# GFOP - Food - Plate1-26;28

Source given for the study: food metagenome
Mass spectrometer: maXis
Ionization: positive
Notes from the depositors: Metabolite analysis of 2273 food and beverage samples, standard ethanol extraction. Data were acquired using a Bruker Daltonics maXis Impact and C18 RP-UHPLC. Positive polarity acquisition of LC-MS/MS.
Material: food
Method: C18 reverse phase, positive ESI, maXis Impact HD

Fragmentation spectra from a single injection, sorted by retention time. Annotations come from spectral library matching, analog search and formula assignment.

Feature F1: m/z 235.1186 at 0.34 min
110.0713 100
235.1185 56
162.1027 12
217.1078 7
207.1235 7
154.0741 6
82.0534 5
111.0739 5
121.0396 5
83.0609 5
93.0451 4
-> [M+H]+ of Cyclo(his-pro) (C11H14N4O2); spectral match. O=C1NC(Cc2cnc[nH]2)C(=O)N2CCCC12.
Peak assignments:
m/z 83.0609 C4H7N2+
m/z 93.0451 C5H5N2+
m/z 110.0713 C5H8N3+
m/z 121.0396 C6H5N2O+
m/z 162.1027 C9H12N3+ loss of C2H3NO2
m/z 207.1235 C10H15N4O+ loss of CO
m/z 217.1078 C11H13N4O+ loss of H2O
m/z 235.1185 C11H15N4O2+ precursor

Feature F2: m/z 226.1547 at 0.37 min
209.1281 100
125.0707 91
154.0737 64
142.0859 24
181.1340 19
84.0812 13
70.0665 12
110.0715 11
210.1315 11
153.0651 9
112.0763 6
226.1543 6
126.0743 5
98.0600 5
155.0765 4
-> Likely formula C11H19N3O2 ([M+H]+, ion C11H20N3O2+). Confidence 0.80.
Candidates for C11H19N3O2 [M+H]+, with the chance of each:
NCCCCC1NC(=O)C2CCCN2C1=O: 30%
other: 70%
Peak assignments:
m/z 84.0812 C5H10N+
m/z 98.0600 C5H8NO+
m/z 110.0715 C5H8N3+
m/z 112.0763 C6H10NO+
m/z 125.0707 C6H9N2O+
m/z 142.0859 C7H12NO2+ loss of C4H8N2
m/z 153.0651 C7H9N2O2+ loss of C4H11N
m/z 154.0737 C7H10N2O2+•
m/z 181.1340 C10H17N2O+ loss of CH3NO
m/z 209.1281 C11H17N2O2+ loss of NH3
m/z 226.1543 C11H20N3O2+ precursor

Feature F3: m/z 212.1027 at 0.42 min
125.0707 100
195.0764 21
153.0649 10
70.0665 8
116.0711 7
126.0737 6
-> Likely formula C9H13N3O3 ([M+H]+, ion C9H14N3O3+). Confidence 0.93.
Peak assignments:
m/z 116.0711 C5H10NO2+ loss of C4H4N2O
m/z 125.0707 C6H9N2O+ loss of C3H5NO2
m/z 153.0649 C7H9N2O2+ loss of C2H5NO
m/z 195.0764 C9H11N2O3+ loss of NH3

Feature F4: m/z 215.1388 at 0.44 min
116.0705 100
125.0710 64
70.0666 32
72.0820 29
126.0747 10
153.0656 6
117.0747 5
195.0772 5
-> Likely formula C10H18N2O3 ([M+H]+, ion C10H19N2O3+). Confidence 1.00.
Peak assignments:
m/z 116.0705 C5H10NO2+ loss of C5H9NO
m/z 125.0710 C6H9N2O+ loss of C4H10O2
m/z 153.0656 C7H9N2O2+ loss of C3H10O

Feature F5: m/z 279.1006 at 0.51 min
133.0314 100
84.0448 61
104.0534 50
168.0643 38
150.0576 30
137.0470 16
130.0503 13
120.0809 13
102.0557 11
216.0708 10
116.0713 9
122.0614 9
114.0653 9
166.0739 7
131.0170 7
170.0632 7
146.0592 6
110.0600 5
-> Tentative: gamma-Glutamylmethionine (C10H18N2O5S, [M+H]+), CSCCC(N=C(O)CCC(N)C(=O)O)C(=O)O, or a close isomer.
Peak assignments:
m/z 84.0448 C4H6NO+
m/z 102.0557 C4H8NO2+
m/z 104.0534 C4H10NS+
m/z 130.0503 C5H8NO3+
m/z 131.0170 C5H7O2S+
m/z 133.0314 C5H9O2S+
m/z 150.0576 C5H12NO2S+
m/z 170.0632 C8H12NOS+

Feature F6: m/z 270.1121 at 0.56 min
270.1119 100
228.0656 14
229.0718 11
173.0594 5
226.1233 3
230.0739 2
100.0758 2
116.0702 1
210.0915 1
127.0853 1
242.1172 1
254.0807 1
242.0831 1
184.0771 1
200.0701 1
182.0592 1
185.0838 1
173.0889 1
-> The ion is C16H16NO3+. Confidence 0.99.
Peak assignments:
m/z 100.0758 C5H10NO+
m/z 116.0702 C5H10NO2+
m/z 173.0594 C11H9O2+ loss of C5H7NO
m/z 182.0592 C12H8NO+ loss of C4H8O2
m/z 200.0701 C12H10NO2+ loss of C4H6O
m/z 210.0915 C14H12NO+ loss of C2H4O2
m/z 226.1233 C15H16NO+ loss of CO2
m/z 228.0656 C13H10NO3+ loss of C3H6
m/z 242.1172 C15H16NO2+ loss of CO
m/z 254.0807 C15H12NO3+ loss of CH4
m/z 270.1119 C16H16NO3+ precursor

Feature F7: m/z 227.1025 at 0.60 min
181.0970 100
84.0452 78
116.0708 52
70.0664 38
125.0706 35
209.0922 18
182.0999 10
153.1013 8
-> The ion is C10H15N2O4+. Confidence 1.00.
Peak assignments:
m/z 84.0452 C4H6NO+
m/z 116.0708 C5H10NO2+
m/z 125.0706 C6H9N2O+
m/z 153.1013 C8H13N2O+ loss of C2H2O3
m/z 181.0970 C9H13N2O2+ loss of CH2O2
m/z 209.0922 C10H13N2O3+ loss of H2O

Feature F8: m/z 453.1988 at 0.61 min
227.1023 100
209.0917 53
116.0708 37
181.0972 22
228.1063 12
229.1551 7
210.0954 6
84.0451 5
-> The ion is C20H29N4O8+. Confidence 0.93.
Peak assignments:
m/z 84.0451 C4H6NO+
m/z 116.0708 C5H10NO2+
m/z 181.0972 C9H13N2O2+
m/z 209.0917 C10H13N2O3+
m/z 227.1023 C10H15N2O4+
m/z 229.1551 C11H21N2O3+

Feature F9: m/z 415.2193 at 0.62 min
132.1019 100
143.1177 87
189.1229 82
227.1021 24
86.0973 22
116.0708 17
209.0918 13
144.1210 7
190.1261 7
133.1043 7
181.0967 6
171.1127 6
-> Likely formula C18H30N4O7 ([M+H]+, ion C18H31N4O7+). Confidence 0.97.
Peak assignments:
m/z 86.0973 C5H12N+
m/z 116.0708 C5H10NO2+
m/z 132.1019 C6H14NO2+
m/z 143.1177 C7H15N2O+
m/z 171.1127 C8H15N2O2+
m/z 181.0967 C9H13N2O2+
m/z 189.1229 C8H17N2O3+
m/z 209.0918 C10H13N2O3+
m/z 227.1021 C10H15N2O4+

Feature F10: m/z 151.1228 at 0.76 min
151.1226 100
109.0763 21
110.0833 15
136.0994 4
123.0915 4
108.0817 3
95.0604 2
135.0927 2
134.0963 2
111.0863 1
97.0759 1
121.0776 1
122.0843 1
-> The ion is C9H15N2+. Confidence 0.99.
Peak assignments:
m/z 95.0604 C5H7N2+ loss of C4H8
m/z 97.0759 C5H9N2+ loss of C4H6
m/z 108.0817 C7H10N+ loss of C2H5N
m/z 109.0763 C6H9N2+ loss of C3H6
m/z 123.0915 C7H11N2+ loss of C2H4
m/z 134.0963 C9H12N+ loss of NH3
m/z 136.0994 C8H12N2+•
m/z 151.1226 C9H15N2+ precursor

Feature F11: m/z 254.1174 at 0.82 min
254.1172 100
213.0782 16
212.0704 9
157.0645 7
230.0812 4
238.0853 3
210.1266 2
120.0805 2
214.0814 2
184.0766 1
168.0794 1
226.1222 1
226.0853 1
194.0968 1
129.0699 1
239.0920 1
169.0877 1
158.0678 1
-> The ion is C16H16NO2+. Confidence 1.00.
Peak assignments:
m/z 120.0805 C8H10N+
m/z 129.0699 C10H9+
m/z 157.0645 C11H9O+ loss of C5H7NO
m/z 184.0766 C12H10NO+ loss of C4H6O
m/z 194.0968 C14H12N+ loss of C2H4O2
m/z 212.0704 C13H10NO2+ loss of C3H6
m/z 213.0782 C13H11NO2+•
m/z 226.0853 C14H12NO2+ loss of C2H4
m/z 226.1222 C15H16NO+ loss of CO
m/z 238.0853 C15H12NO2+ loss of CH4
m/z 254.1172 C16H16NO2+ precursor

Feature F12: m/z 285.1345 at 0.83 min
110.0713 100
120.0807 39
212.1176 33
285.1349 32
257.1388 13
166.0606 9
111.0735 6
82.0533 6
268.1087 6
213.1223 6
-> The ion is C15H17N4O2+. Likely class: Carboxylic acids and derivatives. Confidence 1.00.
Candidates, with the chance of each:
CYCLO(-HIS-PHE), O=C1NC(Cc2cnc[nH]2)C(=O)NC1Cc1ccccc1 as [M+H]+: 49%
Phe-his, NC(Cc1ccccc1)C(=O)NC(Cc1cnc[nH]1)C(=O)O as [M+H-H2O]+: 14%
other: 37%
Peak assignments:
m/z 110.0713 C5H8N3+
m/z 120.0807 C8H10N+
m/z 166.0606 C7H8N3O2+
m/z 212.1176 C13H14N3+ loss of C2H3NO2
m/z 257.1388 C14H17N4O+ loss of CO
m/z 268.1087 C15H14N3O2+ loss of NH3
m/z 285.1349 C15H17N4O2+ precursor

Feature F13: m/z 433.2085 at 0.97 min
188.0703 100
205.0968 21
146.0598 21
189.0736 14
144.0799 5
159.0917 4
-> Likely formula C21H28N4O6 ([M+H]+, ion C21H29N4O6+). Confidence 0.98.
Peak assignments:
m/z 144.0799 C10H10N+
m/z 146.0598 C9H8NO+
m/z 159.0917 C10H11N2+
m/z 188.0703 C11H10NO2+
m/z 205.0968 C11H13N2O2+

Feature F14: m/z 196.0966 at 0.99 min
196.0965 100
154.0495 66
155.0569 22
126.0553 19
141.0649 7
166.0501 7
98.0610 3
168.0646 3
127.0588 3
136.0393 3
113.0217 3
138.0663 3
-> Likely formula C10H13NO3 ([M+H]+, ion C10H14NO3+). Confidence 0.91.
Peak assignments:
m/z 98.0610 C5H8NO+ loss of C5H6O2
m/z 126.0553 C6H8NO2+ loss of C4H6O
m/z 136.0393 C7H6NO2+ loss of C3H8O
m/z 154.0495 C7H8NO3+ loss of C3H6
m/z 155.0569 C7H9NO3+•
m/z 166.0501 C8H8NO3+ loss of C2H6
m/z 168.0646 C8H10NO3+ loss of C2H4
m/z 196.0965 C10H14NO3+ precursor

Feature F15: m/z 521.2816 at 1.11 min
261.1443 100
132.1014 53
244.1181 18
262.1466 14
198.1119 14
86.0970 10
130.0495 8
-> The ion is C22H41N4O10+. Confidence 0.99.
Peak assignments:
m/z 86.0970 C5H12N+
m/z 130.0495 C5H8NO3+
m/z 132.1014 C6H14NO2+
m/z 198.1119 C10H16NO3+
m/z 244.1181 C11H18NO5+
m/z 261.1443 C11H21N2O5+

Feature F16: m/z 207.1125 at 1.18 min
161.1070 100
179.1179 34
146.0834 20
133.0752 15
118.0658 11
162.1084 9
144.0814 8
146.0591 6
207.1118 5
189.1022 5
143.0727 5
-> The ion is C11H15N2O2+. Confidence 0.93.
Peak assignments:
m/z 118.0658 C8H8N+ loss of C3H7NO2
m/z 133.0752 C8H9N2+ loss of C3H6O2
m/z 144.0814 C10H10N+ loss of CH5NO2
m/z 146.0591 C9H8NO+ loss of C2H7NO
m/z 146.0834 C9H10N2+•
m/z 161.1070 C10H13N2+ loss of CH2O2
m/z 179.1179 C10H15N2O+ loss of CO
m/z 189.1022 C11H13N2O+ loss of H2O
m/z 207.1118 C11H15N2O2+ precursor

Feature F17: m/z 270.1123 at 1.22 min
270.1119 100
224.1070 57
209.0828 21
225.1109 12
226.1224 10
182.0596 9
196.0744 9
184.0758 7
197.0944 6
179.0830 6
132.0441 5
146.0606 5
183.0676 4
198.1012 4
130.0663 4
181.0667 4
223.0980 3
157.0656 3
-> Likely formula C16H15NO3 ([M+H]+, ion C16H16NO3+). Confidence 0.93.
Peak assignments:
m/z 132.0441 C8H6NO+
m/z 146.0606 C9H8NO+
m/z 157.0656 C11H9O+
m/z 182.0596 C12H8NO+ loss of C4H8O2
m/z 184.0758 C12H10NO+ loss of C4H6O2
m/z 209.0828 C14H11NO+•
m/z 224.1070 C15H14NO+ loss of CH2O2
m/z 226.1224 C15H16NO+ loss of CO2
m/z 270.1119 C16H16NO3+ precursor

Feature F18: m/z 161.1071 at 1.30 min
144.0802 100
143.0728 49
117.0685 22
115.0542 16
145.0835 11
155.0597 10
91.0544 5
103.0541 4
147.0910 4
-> The ion is C10H13N2+. Confidence 1.00.
Peak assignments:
m/z 91.0544 C7H7+ loss of C3H6N2
m/z 103.0541 C8H7+ loss of C2H6N2
m/z 115.0542 C9H7+ loss of CH6N2
m/z 143.0728 C10H9N+•
m/z 144.0802 C10H10N+ loss of NH3
m/z 147.0910 C9H11N2+ loss of CH2

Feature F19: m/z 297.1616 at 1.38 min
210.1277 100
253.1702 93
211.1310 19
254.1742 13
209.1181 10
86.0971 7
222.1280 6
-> No annotation.

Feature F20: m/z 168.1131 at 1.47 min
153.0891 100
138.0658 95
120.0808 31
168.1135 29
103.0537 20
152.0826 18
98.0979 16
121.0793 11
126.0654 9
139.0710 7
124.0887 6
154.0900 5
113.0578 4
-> Likely formula C8H13N3O ([M+H]+, ion C8H14N3O+). Confidence 0.98.
Peak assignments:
m/z 126.0654 C5H8N3O+ loss of C3H6
m/z 138.0658 C6H8N3O+ loss of C2H6
m/z 152.0826 C7H10N3O+ loss of CH4
m/z 153.0891 C7H11N3O+•
m/z 168.1135 C8H14N3O+ precursor

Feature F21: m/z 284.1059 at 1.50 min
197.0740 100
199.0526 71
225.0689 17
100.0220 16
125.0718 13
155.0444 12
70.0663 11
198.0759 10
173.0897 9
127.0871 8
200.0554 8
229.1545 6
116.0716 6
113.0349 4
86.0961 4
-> Unassigned.

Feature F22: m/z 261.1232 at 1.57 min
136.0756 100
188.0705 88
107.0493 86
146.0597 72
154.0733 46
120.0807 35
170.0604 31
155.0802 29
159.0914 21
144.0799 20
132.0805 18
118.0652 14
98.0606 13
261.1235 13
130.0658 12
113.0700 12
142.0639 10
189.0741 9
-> [M+H]+ of C14H16N2O3: cyclo(tyrosyl-prolyl), O=C1NC(Cc2ccc(O)cc2)C(=O)N2CCCC12, or an isomer much like it. Confidence 0.97.
Candidates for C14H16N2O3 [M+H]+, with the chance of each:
cyclo(tyrosyl-prolyl), O=C1NC(Cc2ccc(O)cc2)C(=O)N2CCCC12: 97%
other: 3%
Peak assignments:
m/z 98.0606 C5H8NO+
m/z 107.0493 C7H7O+
m/z 113.0700 C5H9N2O+
m/z 118.0652 C8H8N+
m/z 120.0807 C8H10N+
m/z 130.0658 C9H8N+
m/z 132.0805 C9H10N+
m/z 136.0756 C8H10NO+
m/z 144.0799 C10H10N+
m/z 146.0597 C9H8NO+
m/z 154.0733 C7H10N2O2+•
m/z 159.0914 C10H11N2+
m/z 170.0604 C11H8NO+ loss of C3H9NO2
m/z 188.0705 C11H10NO2+ loss of C3H7NO
m/z 261.1235 C14H17N2O3+ precursor

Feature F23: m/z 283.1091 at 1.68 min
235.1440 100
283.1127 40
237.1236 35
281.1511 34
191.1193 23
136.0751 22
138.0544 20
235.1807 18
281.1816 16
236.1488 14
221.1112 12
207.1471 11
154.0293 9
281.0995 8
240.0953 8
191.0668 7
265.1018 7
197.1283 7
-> No annotation.

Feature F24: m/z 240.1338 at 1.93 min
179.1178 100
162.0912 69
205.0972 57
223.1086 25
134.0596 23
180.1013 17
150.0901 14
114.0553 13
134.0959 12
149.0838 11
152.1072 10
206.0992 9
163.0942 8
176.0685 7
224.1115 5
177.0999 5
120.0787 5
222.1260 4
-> The ion is C11H18N3O3+. Confidence 0.96.
Peak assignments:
m/z 114.0553 C5H8NO2+
m/z 134.0596 C8H8NO+
m/z 134.0959 C9H12N+
m/z 149.0838 C9H11NO+•
m/z 152.1072 C9H14NO+ loss of C2H4N2O2
m/z 162.0912 C10H12NO+ loss of CH6N2O2
m/z 179.1178 C10H15N2O+ loss of CH3NO2
m/z 180.1013 C10H14NO2+ loss of CH4N2O
m/z 205.0972 C11H13N2O2+ loss of H2O + NH3
m/z 223.1086 C11H15N2O3+ loss of NH3

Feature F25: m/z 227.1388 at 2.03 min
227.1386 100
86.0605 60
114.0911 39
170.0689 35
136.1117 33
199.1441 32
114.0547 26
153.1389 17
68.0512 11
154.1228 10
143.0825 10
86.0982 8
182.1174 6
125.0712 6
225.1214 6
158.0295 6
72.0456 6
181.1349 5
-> C11H18N2O3, [M+H]+: cyclo(L-Leu-L-4-Hyp) or an isomer (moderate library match). CC(C)CC1NC(=O)C2CC(O)CN2C1=O.
Peak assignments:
m/z 86.0605 C4H8NO+
m/z 114.0547 C5H8NO2+
m/z 114.0911 C6H12NO+
m/z 136.1117 C9H14N+ loss of C2H5NO3
m/z 153.1389 C9H17N2+ loss of C2H2O3
m/z 154.1228 C9H16NO+ loss of C2H3NO2
m/z 170.0689 C7H10N2O3+•
m/z 182.1174 C10H16NO2+ loss of CH3NO
m/z 199.1441 C10H19N2O2+ loss of CO
m/z 227.1386 C11H19N2O3+ precursor

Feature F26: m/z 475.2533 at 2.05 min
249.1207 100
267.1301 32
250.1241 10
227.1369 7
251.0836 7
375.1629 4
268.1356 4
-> The ion is C22H36N4NaO6+. Confidence 0.95.
Peak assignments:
m/z 227.1369 C9H20N2NaO3+
m/z 249.1207 C11H18N2NaO3+
m/z 267.1301 C8H19N4O6+
m/z 375.1629 C16H24N4NaO5+

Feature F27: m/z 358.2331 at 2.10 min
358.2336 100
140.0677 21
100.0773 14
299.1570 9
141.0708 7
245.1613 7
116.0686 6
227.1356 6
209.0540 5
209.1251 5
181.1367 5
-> Unknown.

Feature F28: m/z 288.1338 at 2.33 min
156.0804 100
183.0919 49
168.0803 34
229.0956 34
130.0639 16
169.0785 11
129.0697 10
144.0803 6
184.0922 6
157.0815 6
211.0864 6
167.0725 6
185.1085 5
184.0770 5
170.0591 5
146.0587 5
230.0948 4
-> The ion is C15H18N3O3+. Confidence 0.97.
Peak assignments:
m/z 129.0697 C10H9+
m/z 144.0803 C10H10N+
m/z 156.0804 C11H10N+
m/z 168.0803 C12H10N+
m/z 170.0591 C11H8NO+
m/z 183.0919 C12H11N2+
m/z 211.0864 C13H11N2O+ loss of C2H7NO2

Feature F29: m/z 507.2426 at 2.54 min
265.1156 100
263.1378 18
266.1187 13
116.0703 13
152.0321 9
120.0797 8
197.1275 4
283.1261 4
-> The ion is C22H36N4NaO8+. Confidence 0.91.
Peak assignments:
m/z 116.0703 C5H10NO2+
m/z 152.0321 C5H7NNaO3+
m/z 197.1275 C10H17N2O2+
m/z 265.1156 C11H18N2NaO4+
m/z 283.1261 C11H20N2NaO5+
